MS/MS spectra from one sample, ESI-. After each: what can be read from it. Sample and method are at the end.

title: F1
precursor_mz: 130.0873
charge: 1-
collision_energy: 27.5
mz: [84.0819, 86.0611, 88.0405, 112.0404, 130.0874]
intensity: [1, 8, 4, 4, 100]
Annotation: Ion formula C6H12NO2-; adduct and structure open. Likely class: Carboxylic acids and derivatives. (p = 1.00).
Peak assignments: 130.0874 = C6H12NO2- (precursor) | 88.0405 = C3H6NO2- (C3H6 lost) | 86.0611 = C4H8NO- (C2H4O lost) | 84.0819 = C5H10N- (CH2O2 lost)

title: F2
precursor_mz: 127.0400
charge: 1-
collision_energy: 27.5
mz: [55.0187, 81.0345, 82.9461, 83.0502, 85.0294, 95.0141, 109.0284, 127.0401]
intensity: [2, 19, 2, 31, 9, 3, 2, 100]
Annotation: Ion formula C6H7O3-; adduct and structure open. (p = 1.00).
Peak assignments: 127.0401 = C6H7O3- (precursor) | 95.0141 = C5H3O2- (CH4O lost) | 85.0294 = C4H5O2- (C2H2O lost) | 83.0502 = C5H7O- (CO2 lost) | 81.0345 = C5H5O- (CH2O2 lost) | 55.0187 = C3H3O- (C3H4O2 lost)

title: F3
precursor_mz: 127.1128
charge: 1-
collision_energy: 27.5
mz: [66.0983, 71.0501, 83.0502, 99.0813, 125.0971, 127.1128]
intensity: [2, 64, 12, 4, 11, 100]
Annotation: Ion C8H15O-, likely [M-H]- of C8H16O; structure open. Likely class: Organooxygen compounds. (p = 0.94).
Chance of each structure for C8H16O [M-H]-: 6-Methylheptan-3-one, CCC(=O)CCC(C)C (0.13) | 2-Ethylhexanal, CCCCC(C=O)CC (0.12) | octan-3-one, CCCCCC(=O)CC (0.12) | Octanal, CCCCCCCC=O (0.08) | 5-Methyl-3-heptanone, CCC(=O)CC(C)CC (0.07) | none of these (0.48)
Peak assignments: 127.1128 = C8H15O- (precursor) | 99.0813 = C6H11O- (C2H4 lost) | 83.0502 = C5H7O- (C3H8 lost) | 71.0501 = C4H7O- (C4H8 lost)

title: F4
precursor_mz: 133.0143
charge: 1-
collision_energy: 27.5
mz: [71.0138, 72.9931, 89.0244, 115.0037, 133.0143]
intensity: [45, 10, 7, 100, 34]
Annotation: Level 2: Malic acid | C4H6O5 | [M-H]- | C(C(=O)O)C(O)C(=O)O. Class: Hydroxy acids and derivatives.
Peak assignments: 133.0143 = C4H5O5- (precursor) | 115.0037 = C4H3O4- (H2O lost) | 89.0244 = C3H5O3- (CO2 lost) | 72.9931 = C2HO3- (C2H4O2 lost) | 71.0138 = C3H3O2- (CH2O3 lost)

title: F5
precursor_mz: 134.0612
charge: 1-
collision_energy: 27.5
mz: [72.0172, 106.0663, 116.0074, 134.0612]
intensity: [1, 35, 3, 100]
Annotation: Ion C8H8NO-, likely [M-H]- of C8H9NO; structure open. (p = 0.93).
Peak assignments: 134.0612 = C8H8NO- (precursor) | 106.0663 = C7H8N- (CO lost)

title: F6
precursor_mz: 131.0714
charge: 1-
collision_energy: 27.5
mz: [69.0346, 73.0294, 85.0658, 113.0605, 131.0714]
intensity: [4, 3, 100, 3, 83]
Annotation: Ion formula C6H11O3-; adduct and structure open. Likely class: Fatty Acyls. (p = 1.00).
Peak assignments: 131.0714 = C6H11O3- (precursor) | 85.0658 = C5H9O- (CH2O2 lost)

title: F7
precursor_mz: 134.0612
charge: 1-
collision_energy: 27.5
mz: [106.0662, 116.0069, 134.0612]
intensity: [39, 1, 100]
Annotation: Ion C8H8NO-, likely [M-H]- of C8H9NO; structure open. (p = 0.94).
Peak assignments: 134.0612 = C8H8NO- (precursor) | 106.0662 = C7H8N- (CO lost)

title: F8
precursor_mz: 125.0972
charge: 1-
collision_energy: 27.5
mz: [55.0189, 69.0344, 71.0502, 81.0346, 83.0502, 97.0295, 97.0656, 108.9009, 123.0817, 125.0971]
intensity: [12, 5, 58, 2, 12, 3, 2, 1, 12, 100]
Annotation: Ion C8H13O-, likely [M-H]- of C8H14O; structure open. Likely class: Organooxygen compounds. (p = 1.00).
Chance of each structure for C8H14O [M-H]-: Oct-1-en-3-one, C=CC(=O)CCCCC (0.17) | Cyclooctanone, O=C1CCCCCCC1 (0.07) | octenal, CCCCCC=CC=O (0.05) | 2-Methylcycloheptanone, CC1CCCCCC1=O (0.05) | none of these (0.66)
Peak assignments: 125.0971 = C8H13O- (precursor) | 97.0656 = C6H9O- (C2H4 lost) | 83.0502 = C5H7O- (C3H6 lost) | 71.0502 = C4H7O- (C4H6 lost) | 69.0344 = C4H5O- (C4H8 lost) | 55.0189 = C3H3O- (C5H10 lost)

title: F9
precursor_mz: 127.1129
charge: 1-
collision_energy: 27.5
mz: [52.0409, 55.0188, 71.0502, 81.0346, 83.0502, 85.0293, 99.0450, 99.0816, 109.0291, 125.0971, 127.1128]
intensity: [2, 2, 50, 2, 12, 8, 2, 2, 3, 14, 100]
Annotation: Ion C8H15O-, likely [M-H]- of C8H16O; structure open. Likely class: Organooxygen compounds. (p = 0.93).
Chance of each structure for C8H16O [M-H]-: 6-Methylheptan-3-one, CCC(=O)CCC(C)C (0.13) | 2-Ethylhexanal, CCCCC(C=O)CC (0.12) | octan-3-one, CCCCCC(=O)CC (0.12) | Octanal, CCCCCCCC=O (0.08) | 5-Methyl-3-heptanone, CCC(=O)CC(C)CC (0.07) | none of these (0.48)
Peak assignments: 127.1128 = C8H15O- (precursor) | 99.0816 = C6H11O- (C2H4 lost) | 83.0502 = C5H7O- (C3H8 lost) | 71.0502 = C4H7O- (C4H8 lost)

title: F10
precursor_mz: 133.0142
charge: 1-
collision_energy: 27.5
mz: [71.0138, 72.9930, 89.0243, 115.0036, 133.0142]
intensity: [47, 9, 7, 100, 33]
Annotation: [M-H]-, C4H6O5, O=C(O)CC(O)C(=O)O, Malic acid [level 2]. Compound class: Organic acids and derivatives > Hydroxy acids and derivatives.
Peak assignments: 133.0142 = C4H5O5- (precursor) | 115.0036 = C4H3O4- (H2O lost) | 89.0243 = C3H5O3- (CO2 lost) | 72.9930 = C2HO3- (C2H4O2 lost) | 71.0138 = C3H3O2- (CH2O3 lost)

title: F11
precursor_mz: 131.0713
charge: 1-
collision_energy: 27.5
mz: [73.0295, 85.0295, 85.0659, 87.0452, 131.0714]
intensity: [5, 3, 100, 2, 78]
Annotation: Ion formula C6H11O3-; adduct and structure open. (p = 1.00).
Peak assignments: 131.0714 = C6H11O3- (precursor) | 85.0659 = C5H9O- (CH2O2 lost) | 73.0295 = C3H5O2- (C3H6O lost)

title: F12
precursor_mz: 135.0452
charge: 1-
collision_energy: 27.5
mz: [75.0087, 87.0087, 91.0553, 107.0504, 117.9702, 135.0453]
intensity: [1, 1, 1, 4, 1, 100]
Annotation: Ion C8H7O2-, likely [M-H]- of C8H8O2; structure open. (p = 0.98).
Chance of each structure for C8H8O2 [M-H]-: Phenylacetic acid, O=C(O)Cc1ccccc1 (0.49) | 3,4-dimethylcyclohexa-3,5-diene-1,2-dione, CC1=C(C)C(=O)C(=O)C=C1 (0.05) | CC1=C(C)C(=O)C=CC1=O (0.04) | none of these (0.42)
Peak assignments: 135.0453 = C8H7O2- (precursor) | 107.0504 = C7H7O- (CO lost) | 91.0553 = C7H7- (CO2 lost)

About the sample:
Study organism: Coptis chinensis
Instrument: Q Exactive
Data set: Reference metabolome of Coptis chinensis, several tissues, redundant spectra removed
